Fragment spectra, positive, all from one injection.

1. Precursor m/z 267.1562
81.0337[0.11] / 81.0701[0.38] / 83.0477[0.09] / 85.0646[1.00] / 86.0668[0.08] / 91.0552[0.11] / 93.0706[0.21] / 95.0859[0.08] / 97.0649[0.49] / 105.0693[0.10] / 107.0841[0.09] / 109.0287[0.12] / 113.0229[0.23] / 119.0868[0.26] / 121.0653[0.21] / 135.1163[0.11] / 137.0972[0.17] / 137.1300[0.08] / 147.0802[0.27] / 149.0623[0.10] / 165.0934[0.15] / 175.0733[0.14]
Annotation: The ion is C15H23O4+. (p = 0.92). It comes off at 718 s.
Peaks: 81.0337: C5H5O+; 81.0701: C6H9+; 83.0477: C5H7O+; 85.0646: C5H9O+; 91.0552: C7H7+; 93.0706: C7H9+; 95.0859: C7H11+; 97.0649: C6H9O+; 105.0693: C8H9+; 107.0841: C8H11+; 109.0287: C6H5O2+; 113.0229: C5H5O3+; 119.0868: C9H11+; 121.0653: C8H9O+; 135.1163: C10H15+; 137.0972: C9H13O+; 147.0802: C10H11O+; 165.0934: C10H13O2+

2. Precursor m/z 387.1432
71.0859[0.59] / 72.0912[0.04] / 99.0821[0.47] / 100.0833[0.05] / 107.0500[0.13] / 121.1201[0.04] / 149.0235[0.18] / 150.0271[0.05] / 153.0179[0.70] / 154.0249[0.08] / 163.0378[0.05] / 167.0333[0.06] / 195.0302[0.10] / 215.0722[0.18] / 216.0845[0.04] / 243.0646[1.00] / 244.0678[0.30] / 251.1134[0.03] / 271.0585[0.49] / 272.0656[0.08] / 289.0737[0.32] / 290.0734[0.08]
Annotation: Likely formula C21H22O7 ([M+H]+, ion C21H23O7+). Likely class: Flavonoids. (p = 0.98). It comes off at 827 s.
Peaks: 71.0859: C5H11+; 99.0821: C6H11O+; 107.0500: C7H7O+; 149.0235: C8H5O3+; 153.0179: C7H5O4+; 163.0378: C9H7O3+; 167.0333: C8H7O4+; 195.0302: C9H7O5+; 215.0722: C13H11O3+; 243.0646: C14H11O4+; 271.0585: C15H11O5+; 289.0737: C15H13O6+ (C6H10O lost)

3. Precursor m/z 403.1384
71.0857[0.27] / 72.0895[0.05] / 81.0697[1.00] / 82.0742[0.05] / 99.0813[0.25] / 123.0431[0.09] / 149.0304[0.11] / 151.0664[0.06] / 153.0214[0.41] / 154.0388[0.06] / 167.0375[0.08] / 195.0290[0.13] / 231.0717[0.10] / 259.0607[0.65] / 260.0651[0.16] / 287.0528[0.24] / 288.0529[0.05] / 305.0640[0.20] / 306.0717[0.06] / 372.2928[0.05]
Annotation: Likely formula C21H22O8 ([M+H]+, ion C21H23O8+). Likely class: Flavonoids. (p = 0.95). It comes off at 757 s.
Possible structures for C21H22O8 [M+H]+ (probability): CCCCCC(=O)OC1C(=O)c2c(O)cc(O)cc2OC1c1ccc(O)c(O)c1 (in silico) 18%; something else 82%
Peaks: 71.0857: C5H11+; 81.0697: C6H9+; 99.0813: C6H11O+; 123.0431: C7H7O2+; 195.0290: C9H7O5+; 259.0607: C14H11O5+; 287.0528: C15H11O6+; 305.0640: C15H13O7+ (C6H10O lost)

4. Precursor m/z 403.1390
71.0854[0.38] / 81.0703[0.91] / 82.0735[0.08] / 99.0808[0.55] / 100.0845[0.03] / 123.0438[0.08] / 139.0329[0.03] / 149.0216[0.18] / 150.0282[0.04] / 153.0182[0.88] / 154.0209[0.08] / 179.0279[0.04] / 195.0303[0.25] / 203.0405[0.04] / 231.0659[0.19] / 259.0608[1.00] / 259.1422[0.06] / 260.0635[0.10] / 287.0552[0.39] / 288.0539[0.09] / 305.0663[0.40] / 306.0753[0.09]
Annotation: Likely formula C21H22O8 ([M+H]+, ion C21H23O8+). Likely class: Flavonoids. (p = 0.97). It comes off at 760 s.
Possible structures for C21H22O8 [M+H]+ (probability): CCCCCC(=O)OC1C(=O)c2c(O)cc(O)cc2OC1c1ccc(O)c(O)c1 (in silico) 18%; something else 82%
Peaks: 71.0854: C5H11+; 81.0703: C6H9+; 99.0808: C6H11O+; 123.0438: C7H7O2+; 153.0182: C7H5O4+; 195.0303: C9H7O5+; 231.0659: C13H11O4+; 259.0608: C14H11O5+; 287.0552: C15H11O6+; 305.0663: C15H13O7+ (C6H10O lost)

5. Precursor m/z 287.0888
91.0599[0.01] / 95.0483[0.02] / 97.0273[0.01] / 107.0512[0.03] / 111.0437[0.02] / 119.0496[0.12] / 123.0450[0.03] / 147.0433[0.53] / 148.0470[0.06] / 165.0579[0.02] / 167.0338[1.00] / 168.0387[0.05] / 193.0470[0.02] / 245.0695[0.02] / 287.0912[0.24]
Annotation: [M+H]+, C16H14O5, COc1cc(O)c2c(c1)OC(c1ccc(O)cc1)CC2=O, Sakuranetin [level 2]. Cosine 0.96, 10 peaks. It comes off at 697 s.
Peaks: 107.0512: C7H7O+; 111.0437: C6H7O2+; 119.0496: C8H7O+; 123.0450: C7H7O2+; 147.0433: C9H7O2+; 167.0338: C8H7O4+; 287.0912: C16H15O5+ precursor

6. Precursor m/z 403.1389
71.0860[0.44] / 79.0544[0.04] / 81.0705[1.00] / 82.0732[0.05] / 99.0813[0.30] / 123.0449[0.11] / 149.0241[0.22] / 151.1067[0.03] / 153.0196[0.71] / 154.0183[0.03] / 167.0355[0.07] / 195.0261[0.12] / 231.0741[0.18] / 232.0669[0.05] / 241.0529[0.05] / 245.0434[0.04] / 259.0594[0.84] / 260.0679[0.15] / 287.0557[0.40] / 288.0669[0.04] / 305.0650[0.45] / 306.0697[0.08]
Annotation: Likely formula C21H22O8 ([M+H]+, ion C21H23O8+). Likely class: Flavonoids. (p = 0.97). It comes off at 760 s.
Possible structures for C21H22O8 [M+H]+ (probability): CCCCCC(=O)OC1C(=O)c2c(O)cc(O)cc2OC1c1ccc(O)c(O)c1 (in silico) 18%; something else 82%
Peaks: 71.0860: C5H11+; 79.0544: C6H7+; 81.0705: C6H9+; 99.0813: C6H11O+; 123.0449: C7H7O2+; 149.0241: C8H5O3+; 153.0196: C7H5O4+; 167.0355: C8H7O4+; 241.0529: C14H9O4+; 259.0594: C14H11O5+; 287.0557: C15H11O6+; 305.0650: C15H13O7+ (C6H10O lost)

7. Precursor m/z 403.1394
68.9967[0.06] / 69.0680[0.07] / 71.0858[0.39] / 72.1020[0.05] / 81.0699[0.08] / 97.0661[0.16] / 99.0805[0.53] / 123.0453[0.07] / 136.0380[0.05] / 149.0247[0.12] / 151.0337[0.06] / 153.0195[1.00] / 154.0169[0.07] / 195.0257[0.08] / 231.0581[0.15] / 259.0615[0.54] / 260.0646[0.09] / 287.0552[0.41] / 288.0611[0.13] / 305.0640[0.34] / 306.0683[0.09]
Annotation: Likely formula C21H22O8 ([M+H]+, ion C21H23O8+). Likely class: Flavonoids. (p = 0.96). It comes off at 735 s.
Possible structures for C21H22O8 [M+H]+ (probability): CCCCCC(=O)OC1C(=O)c2c(O)cc(O)cc2OC1c1ccc(O)c(O)c1 (in silico) 18%; something else 82%
Peaks: 68.9967: C3HO2+; 71.0858: C5H11+; 81.0699: C6H9+; 97.0661: C6H9O+; 99.0805: C6H11O+; 123.0453: C7H7O2+; 149.0247: C8H5O3+; 153.0195: C7H5O4+; 259.0615: C14H11O5+; 287.0552: C15H11O6+; 305.0640: C15H13O7+ (C6H10O lost)

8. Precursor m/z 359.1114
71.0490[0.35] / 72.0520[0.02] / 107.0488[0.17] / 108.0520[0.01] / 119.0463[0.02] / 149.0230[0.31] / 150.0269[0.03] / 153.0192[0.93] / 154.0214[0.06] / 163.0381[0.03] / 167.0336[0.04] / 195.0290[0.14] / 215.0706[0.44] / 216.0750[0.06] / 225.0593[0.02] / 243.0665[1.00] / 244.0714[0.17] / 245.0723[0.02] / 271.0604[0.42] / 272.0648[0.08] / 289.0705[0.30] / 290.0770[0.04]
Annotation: Likely formula C19H18O7 ([M+H]+, ion C19H19O7+). Likely class: Flavonoids. (p = 0.99). It comes off at 715 s.
Peaks: 71.0490: C4H7O+; 107.0488: C7H7O+; 149.0230: C8H5O3+; 153.0192: C7H5O4+; 167.0336: C8H7O4+; 195.0290: C9H7O5+; 215.0706: C13H11O3+; 243.0665: C14H11O4+; 271.0604: C15H11O5+ (C4H8O2 lost); 289.0705: C15H13O6+ (C4H6O lost)

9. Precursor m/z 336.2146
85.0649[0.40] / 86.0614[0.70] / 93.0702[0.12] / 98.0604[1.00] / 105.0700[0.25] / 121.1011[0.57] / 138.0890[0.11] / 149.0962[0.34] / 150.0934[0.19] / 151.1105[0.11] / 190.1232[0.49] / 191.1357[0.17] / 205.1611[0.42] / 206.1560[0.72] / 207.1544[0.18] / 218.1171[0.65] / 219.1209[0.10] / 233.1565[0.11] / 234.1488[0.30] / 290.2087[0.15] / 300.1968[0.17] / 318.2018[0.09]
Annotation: Tentative composition C19H30NO4+. (p = 0.53). It comes off at 681 s.
Peaks: 85.0649: C5H9O+; 86.0614: C4H8NO+; 93.0702: C7H9+; 98.0604: C5H8NO+; 105.0700: C8H9+; 121.1011: C9H13+; 149.0962: C10H13O+; 150.0934: C9H12NO+; 151.1105: C10H15O+; 190.1232: C12H16NO+; 205.1611: C14H21O+; 206.1560: C13H20NO+; 218.1171: C13H16NO2+; 233.1565: C15H21O2+; 234.1488: C14H20NO2+; 290.2087: C18H28NO2+ (CH2O2 lost); 300.1968: C19H26NO2+ (2 H2O lost)

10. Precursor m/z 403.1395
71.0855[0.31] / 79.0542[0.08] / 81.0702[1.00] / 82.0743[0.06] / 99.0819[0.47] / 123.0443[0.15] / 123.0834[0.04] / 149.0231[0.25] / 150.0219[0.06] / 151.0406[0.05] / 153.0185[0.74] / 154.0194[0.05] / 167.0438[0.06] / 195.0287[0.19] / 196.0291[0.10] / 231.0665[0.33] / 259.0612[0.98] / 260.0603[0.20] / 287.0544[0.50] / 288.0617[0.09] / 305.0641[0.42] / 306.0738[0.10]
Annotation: Likely formula C21H22O8 ([M+H]+, ion C21H23O8+). Likely class: Flavonoids. (p = 0.97). It comes off at 757 s.
Possible structures for C21H22O8 [M+H]+ (probability): CCCCCC(=O)OC1C(=O)c2c(O)cc(O)cc2OC1c1ccc(O)c(O)c1 (in silico) 18%; something else 82%
Peaks: 71.0855: C5H11+; 79.0542: C6H7+; 81.0702: C6H9+; 99.0819: C6H11O+; 123.0443: C7H7O2+; 149.0231: C8H5O3+; 151.0406: C8H7O3+; 153.0185: C7H5O4+; 195.0287: C9H7O5+; 231.0665: C13H11O4+; 259.0612: C14H11O5+; 287.0544: C15H11O6+; 305.0641: C15H13O7+ (C6H10O lost)

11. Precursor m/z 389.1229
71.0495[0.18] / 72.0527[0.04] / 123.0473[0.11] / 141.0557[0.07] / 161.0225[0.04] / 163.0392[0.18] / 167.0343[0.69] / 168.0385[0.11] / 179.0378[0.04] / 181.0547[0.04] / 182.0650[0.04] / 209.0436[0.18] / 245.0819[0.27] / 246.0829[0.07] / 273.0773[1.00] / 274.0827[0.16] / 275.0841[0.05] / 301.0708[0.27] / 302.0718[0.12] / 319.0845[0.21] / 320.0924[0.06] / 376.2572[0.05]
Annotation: Likely formula C20H20O8 ([M+H]+, ion C20H21O8+). Likely class: Flavonoids. (p = 0.94). It comes off at 774 s.
Possible structures for C20H20O8 [M+H]+ (probability): CCCC(=O)OC1C(=O)c2c(O)cc(OC)cc2OC1c1ccc(O)c(O)c1 (in silico) 7%; COc1cc(O)c2c(c1)OC(c1ccc(O)c(O)c1)C(OC(=O)C(C)C)C2=O (in silico) 5%; something else 88%
Peaks: 71.0495: C4H7O+; 141.0557: C7H9O3+; 163.0392: C9H7O3+; 167.0343: C8H7O4+; 209.0436: C10H9O5+; 245.0819: C14H13O4+; 273.0773: C15H13O5+; 301.0708: C16H13O6+ (C4H8O2 lost); 319.0845: C16H15O7+ (C4H6O lost)

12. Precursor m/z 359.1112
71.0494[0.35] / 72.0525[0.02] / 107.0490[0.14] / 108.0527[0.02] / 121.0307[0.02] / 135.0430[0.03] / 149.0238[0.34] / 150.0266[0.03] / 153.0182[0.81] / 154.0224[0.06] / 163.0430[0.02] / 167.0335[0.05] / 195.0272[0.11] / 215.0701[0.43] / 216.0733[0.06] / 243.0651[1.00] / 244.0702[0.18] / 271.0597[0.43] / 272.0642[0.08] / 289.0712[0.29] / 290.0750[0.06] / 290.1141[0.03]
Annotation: Likely formula C19H18O7 ([M+H]+, ion C19H19O7+). (p = 0.99). It comes off at 716 s.
Peaks: 71.0494: C4H7O+; 107.0490: C7H7O+; 149.0238: C8H5O3+; 153.0182: C7H5O4+; 167.0335: C8H7O4+; 195.0272: C9H7O5+; 215.0701: C13H11O3+; 243.0651: C14H11O4+; 271.0597: C15H11O5+ (C4H8O2 lost); 289.0712: C15H13O6+ (C4H6O lost)

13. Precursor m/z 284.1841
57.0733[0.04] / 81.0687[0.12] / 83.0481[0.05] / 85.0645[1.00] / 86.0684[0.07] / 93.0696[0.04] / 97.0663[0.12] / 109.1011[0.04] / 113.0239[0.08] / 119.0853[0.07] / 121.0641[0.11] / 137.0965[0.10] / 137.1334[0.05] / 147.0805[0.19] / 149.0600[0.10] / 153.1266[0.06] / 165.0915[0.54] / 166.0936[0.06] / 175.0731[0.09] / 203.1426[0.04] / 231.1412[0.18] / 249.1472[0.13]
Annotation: Likely formula C15H22O4 ([M+NH4]+, ion C15H26NO4+). (p = 0.97). It comes off at 674 s.
Peaks: 81.0687: C6H9+; 83.0481: C5H7O+; 85.0645: C5H9O+; 97.0663: C6H9O+; 113.0239: C5H5O3+; 119.0853: C9H11+; 121.0641: C8H9O+; 137.0965: C9H13O+; 137.1334: C10H17+; 147.0805: C10H11O+; 149.0600: C9H9O2+; 153.1266: C10H17O+; 165.0915: C10H13O2+; 231.1412: C15H19O2+ (2 H2O + NH3 lost); 249.1472: C15H21O3+ (H2O + NH3 lost)

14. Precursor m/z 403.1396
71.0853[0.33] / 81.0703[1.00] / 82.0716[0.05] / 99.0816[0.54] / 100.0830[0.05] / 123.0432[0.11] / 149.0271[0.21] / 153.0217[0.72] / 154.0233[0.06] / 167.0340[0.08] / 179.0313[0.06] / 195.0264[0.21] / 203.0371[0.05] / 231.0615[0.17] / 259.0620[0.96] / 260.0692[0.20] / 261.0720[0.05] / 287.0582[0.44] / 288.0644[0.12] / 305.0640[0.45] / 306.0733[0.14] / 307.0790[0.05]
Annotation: Likely formula C21H22O8 ([M+H]+, ion C21H23O8+). Likely class: Flavonoids. (p = 0.97). It comes off at 761 s.
Possible structures for C21H22O8 [M+H]+ (probability): CCCCCC(=O)OC1C(=O)c2c(O)cc(O)cc2OC1c1ccc(O)c(O)c1 (in silico) 18%; something else 82%
Peaks: 71.0853: C5H11+; 81.0703: C6H9+; 99.0816: C6H11O+; 123.0432: C7H7O2+; 167.0340: C8H7O4+; 259.0620: C14H11O5+; 287.0582: C15H11O6+; 305.0640: C15H13O7+ (C6H10O lost)

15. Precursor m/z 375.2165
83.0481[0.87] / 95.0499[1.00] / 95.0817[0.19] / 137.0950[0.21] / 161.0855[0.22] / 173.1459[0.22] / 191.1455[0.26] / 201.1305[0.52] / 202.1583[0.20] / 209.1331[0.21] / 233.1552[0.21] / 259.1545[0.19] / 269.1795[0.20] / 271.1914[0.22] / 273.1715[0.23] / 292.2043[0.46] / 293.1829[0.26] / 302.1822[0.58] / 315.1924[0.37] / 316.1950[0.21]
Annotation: The ion is C22H31O5+. Likely class: Prenol lipids. Possibly formed in the source. (p = 0.92). It comes off at 792 s.
Peaks: 83.0481: C5H7O+; 95.0499: C6H7O+; 137.0950: C9H13O+; 191.1455: C13H19O+; 209.1331: C16H17+; 233.1552: C15H21O2+; 259.1545: C13H23O5+; 271.1914: C15H27O4+; 273.1715: C14H25O5+

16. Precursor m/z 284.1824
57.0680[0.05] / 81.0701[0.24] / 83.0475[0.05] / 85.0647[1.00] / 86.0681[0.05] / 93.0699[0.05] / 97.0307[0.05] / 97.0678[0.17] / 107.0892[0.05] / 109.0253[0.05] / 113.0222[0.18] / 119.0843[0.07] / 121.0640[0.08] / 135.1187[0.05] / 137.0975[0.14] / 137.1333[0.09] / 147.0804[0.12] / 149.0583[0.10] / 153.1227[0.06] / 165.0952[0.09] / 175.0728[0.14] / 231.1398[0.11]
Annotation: Likely formula C15H22O4 ([M+NH4]+, ion C15H26NO4+). (p = 0.95). It comes off at 719 s.
Peaks: 81.0701: C6H9+; 83.0475: C5H7O+; 85.0647: C5H9O+; 93.0699: C7H9+; 113.0222: C5H5O3+; 119.0843: C9H11+; 121.0640: C8H9O+; 135.1187: C10H15+; 137.0975: C9H13O+; 137.1333: C10H17+; 147.0804: C10H11O+; 149.0583: C9H9O2+; 231.1398: C15H19O2+ (2 H2O + NH3 lost)

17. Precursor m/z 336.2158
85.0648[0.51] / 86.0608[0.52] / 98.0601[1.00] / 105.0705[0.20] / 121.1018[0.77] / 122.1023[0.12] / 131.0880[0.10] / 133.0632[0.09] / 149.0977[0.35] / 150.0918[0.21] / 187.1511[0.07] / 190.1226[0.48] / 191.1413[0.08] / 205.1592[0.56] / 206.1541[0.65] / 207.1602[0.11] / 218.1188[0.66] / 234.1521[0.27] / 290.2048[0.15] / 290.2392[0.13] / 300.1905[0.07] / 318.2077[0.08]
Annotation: Tentative composition C19H30NO4+. (p = 0.53). It comes off at 678 s.
Peaks: 85.0648: C5H9O+; 86.0608: C4H8NO+; 98.0601: C5H8NO+; 105.0705: C8H9+; 121.1018: C9H13+; 133.0632: C9H9O+; 149.0977: C10H13O+; 150.0918: C9H12NO+; 190.1226: C12H16NO+; 191.1413: C13H19O+; 205.1592: C14H21O+; 206.1541: C13H20NO+; 218.1188: C13H16NO2+; 234.1521: C14H20NO2+; 318.2077: C19H28NO3+ (H2O lost)

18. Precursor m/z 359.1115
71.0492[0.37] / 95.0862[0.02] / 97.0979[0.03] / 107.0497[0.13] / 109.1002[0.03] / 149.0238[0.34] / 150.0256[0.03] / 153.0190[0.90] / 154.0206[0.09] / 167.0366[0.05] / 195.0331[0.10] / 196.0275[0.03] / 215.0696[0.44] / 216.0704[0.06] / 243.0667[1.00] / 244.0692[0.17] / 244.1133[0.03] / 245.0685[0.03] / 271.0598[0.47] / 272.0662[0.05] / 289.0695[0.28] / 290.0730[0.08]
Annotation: Likely formula C19H18O7 ([M+H]+, ion C19H19O7+). Likely class: Flavonoids. (p = 0.99). It comes off at 713 s.
Peaks: 71.0492: C4H7O+; 107.0497: C7H7O+; 149.0238: C8H5O3+; 153.0190: C7H5O4+; 215.0696: C13H11O3+; 243.0667: C14H11O4+; 271.0598: C15H11O5+ (C4H8O2 lost); 289.0695: C15H13O6+ (C4H6O lost)

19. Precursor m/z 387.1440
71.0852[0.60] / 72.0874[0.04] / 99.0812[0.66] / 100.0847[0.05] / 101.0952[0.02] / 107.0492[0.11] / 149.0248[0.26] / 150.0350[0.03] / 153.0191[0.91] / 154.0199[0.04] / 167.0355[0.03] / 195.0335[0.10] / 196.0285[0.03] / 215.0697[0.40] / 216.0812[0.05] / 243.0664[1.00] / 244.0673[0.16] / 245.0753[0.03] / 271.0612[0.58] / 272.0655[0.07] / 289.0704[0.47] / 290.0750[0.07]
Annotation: Likely formula C21H22O7 ([M+H]+, ion C21H23O7+). Likely class: Flavonoids. (p = 0.98). It comes off at 828 s.
Peaks: 71.0852: C5H11+; 99.0812: C6H11O+; 107.0492: C7H7O+; 149.0248: C8H5O3+; 153.0191: C7H5O4+; 215.0697: C13H11O3+; 243.0664: C14H11O4+; 271.0612: C15H11O5+; 289.0704: C15H13O6+ (C6H10O lost)

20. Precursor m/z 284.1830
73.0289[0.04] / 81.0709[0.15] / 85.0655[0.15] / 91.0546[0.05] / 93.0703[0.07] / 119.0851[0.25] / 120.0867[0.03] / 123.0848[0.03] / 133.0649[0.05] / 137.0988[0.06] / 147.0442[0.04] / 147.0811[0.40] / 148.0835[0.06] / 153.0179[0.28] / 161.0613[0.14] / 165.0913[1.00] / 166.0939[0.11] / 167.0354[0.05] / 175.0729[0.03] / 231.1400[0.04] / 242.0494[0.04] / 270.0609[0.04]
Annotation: Likely formula C15H22O4 ([M+NH4]+, ion C15H26NO4+). (p = 0.90). It comes off at 706 s.
Peaks: 73.0289: C3H5O2+; 81.0709: C6H9+; 85.0655: C5H9O+; 91.0546: C7H7+; 93.0703: C7H9+; 119.0851: C9H11+; 133.0649: C9H9O+; 147.0811: C10H11O+; 153.0179: C7H5O4+; 165.0913: C10H13O2+

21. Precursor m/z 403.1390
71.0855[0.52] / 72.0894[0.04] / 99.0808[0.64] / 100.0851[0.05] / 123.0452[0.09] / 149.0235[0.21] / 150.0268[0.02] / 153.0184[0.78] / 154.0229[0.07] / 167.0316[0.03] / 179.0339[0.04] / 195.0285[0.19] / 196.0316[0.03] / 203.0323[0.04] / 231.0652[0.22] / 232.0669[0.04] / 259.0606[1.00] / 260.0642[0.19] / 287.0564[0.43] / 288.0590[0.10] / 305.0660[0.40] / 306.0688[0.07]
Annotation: Likely formula C21H22O8 ([M+H]+, ion C21H23O8+). Likely class: Flavonoids. (p = 0.96). It comes off at 764 s.
Possible structures for C21H22O8 [M+H]+ (probability): CCCCCC(=O)OC1C(=O)c2c(O)cc(O)cc2OC1c1ccc(O)c(O)c1 (in silico) 18%; something else 82%
Peaks: 71.0855: C5H11+; 99.0808: C6H11O+; 123.0452: C7H7O2+; 149.0235: C8H5O3+; 153.0184: C7H5O4+; 179.0339: C9H7O4+; 195.0285: C9H7O5+; 231.0652: C13H11O4+; 259.0606: C14H11O5+; 287.0564: C15H11O6+; 305.0660: C15H13O7+ (C6H10O lost)

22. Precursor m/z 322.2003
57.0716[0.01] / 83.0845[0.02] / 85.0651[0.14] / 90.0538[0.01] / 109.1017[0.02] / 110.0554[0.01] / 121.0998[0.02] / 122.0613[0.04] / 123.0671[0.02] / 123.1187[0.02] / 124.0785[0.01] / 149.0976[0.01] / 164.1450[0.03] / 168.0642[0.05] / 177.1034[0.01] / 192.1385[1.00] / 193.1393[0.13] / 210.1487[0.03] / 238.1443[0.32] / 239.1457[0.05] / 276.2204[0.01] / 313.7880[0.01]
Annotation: Ion C18H28NO4+; neutral C18H27NO4, RDBE 6; structure open. It comes off at 683 s.
Peaks: 85.0651: C5H9O+; 122.0613: C7H8NO+; 168.0642: C8H10NO3+; 192.1385: C12H18NO+; 238.1443: C13H20NO3+ (C5H8O lost)

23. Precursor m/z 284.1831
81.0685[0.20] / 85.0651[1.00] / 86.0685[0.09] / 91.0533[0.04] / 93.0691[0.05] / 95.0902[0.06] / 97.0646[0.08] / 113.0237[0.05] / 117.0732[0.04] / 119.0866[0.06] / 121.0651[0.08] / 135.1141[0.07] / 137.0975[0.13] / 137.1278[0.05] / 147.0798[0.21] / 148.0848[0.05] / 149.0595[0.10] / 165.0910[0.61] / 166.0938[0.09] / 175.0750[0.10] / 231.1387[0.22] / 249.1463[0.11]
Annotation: Likely formula C15H22O4 ([M+NH4]+, ion C15H26NO4+). (p = 0.96). It comes off at 675 s.
Peaks: 81.0685: C6H9+; 85.0651: C5H9O+; 91.0533: C7H7+; 93.0691: C7H9+; 97.0646: C6H9O+; 113.0237: C5H5O3+; 119.0866: C9H11+; 121.0651: C8H9O+; 137.0975: C9H13O+; 147.0798: C10H11O+; 149.0595: C9H9O2+; 165.0910: C10H13O2+; 231.1387: C15H19O2+ (2 H2O + NH3 lost); 249.1463: C15H21O3+ (H2O + NH3 lost)

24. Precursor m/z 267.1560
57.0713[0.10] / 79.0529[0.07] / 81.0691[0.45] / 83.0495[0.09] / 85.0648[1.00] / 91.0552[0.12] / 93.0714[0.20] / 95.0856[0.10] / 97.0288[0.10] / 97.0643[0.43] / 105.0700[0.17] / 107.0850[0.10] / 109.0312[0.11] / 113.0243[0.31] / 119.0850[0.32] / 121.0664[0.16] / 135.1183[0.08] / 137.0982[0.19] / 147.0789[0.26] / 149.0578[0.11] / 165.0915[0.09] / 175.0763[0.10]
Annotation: The ion is C15H23O4+. (p = 0.92). It comes off at 717 s.
Peaks: 57.0713: C4H9+; 79.0529: C6H7+; 81.0691: C6H9+; 83.0495: C5H7O+; 85.0648: C5H9O+; 91.0552: C7H7+; 93.0714: C7H9+; 95.0856: C7H11+; 97.0288: C5H5O2+; 97.0643: C6H9O+; 105.0700: C8H9+; 107.0850: C8H11+; 113.0243: C5H5O3+; 119.0850: C9H11+; 121.0664: C8H9O+; 135.1183: C10H15+; 137.0982: C9H13O+; 147.0789: C10H11O+; 165.0915: C10H13O2+

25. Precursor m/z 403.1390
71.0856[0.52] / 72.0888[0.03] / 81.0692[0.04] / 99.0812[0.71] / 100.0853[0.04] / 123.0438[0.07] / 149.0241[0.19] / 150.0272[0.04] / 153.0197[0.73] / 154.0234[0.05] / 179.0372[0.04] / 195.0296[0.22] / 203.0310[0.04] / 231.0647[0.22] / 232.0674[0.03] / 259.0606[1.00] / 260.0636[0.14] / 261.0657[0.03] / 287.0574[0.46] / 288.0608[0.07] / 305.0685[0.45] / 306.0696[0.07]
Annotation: Likely formula C21H22O8 ([M+H]+, ion C21H23O8+). Likely class: Flavonoids. (p = 0.97). It comes off at 763 s.
Possible structures for C21H22O8 [M+H]+ (probability): CCCCCC(=O)OC1C(=O)c2c(O)cc(O)cc2OC1c1ccc(O)c(O)c1 (in silico) 18%; something else 82%
Peaks: 71.0856: C5H11+; 99.0812: C6H11O+; 123.0438: C7H7O2+; 149.0241: C8H5O3+; 153.0197: C7H5O4+; 195.0296: C9H7O5+; 231.0647: C13H11O4+; 259.0606: C14H11O5+; 287.0574: C15H11O6+; 305.0685: C15H13O7+ (C6H10O lost)

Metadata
Species: Myoporum bateae
Instrument: micrOTOF-Q II
Preparation in this study: Leaf material extracted (weight normalised), 50% acetonitrile extract, LC-MS/MS on micrOTOF-Q II, used for feature-based molecular networking.
Setting: southeastern temperate
Phylogenetic clade: ag
Material: leaf extract
Study: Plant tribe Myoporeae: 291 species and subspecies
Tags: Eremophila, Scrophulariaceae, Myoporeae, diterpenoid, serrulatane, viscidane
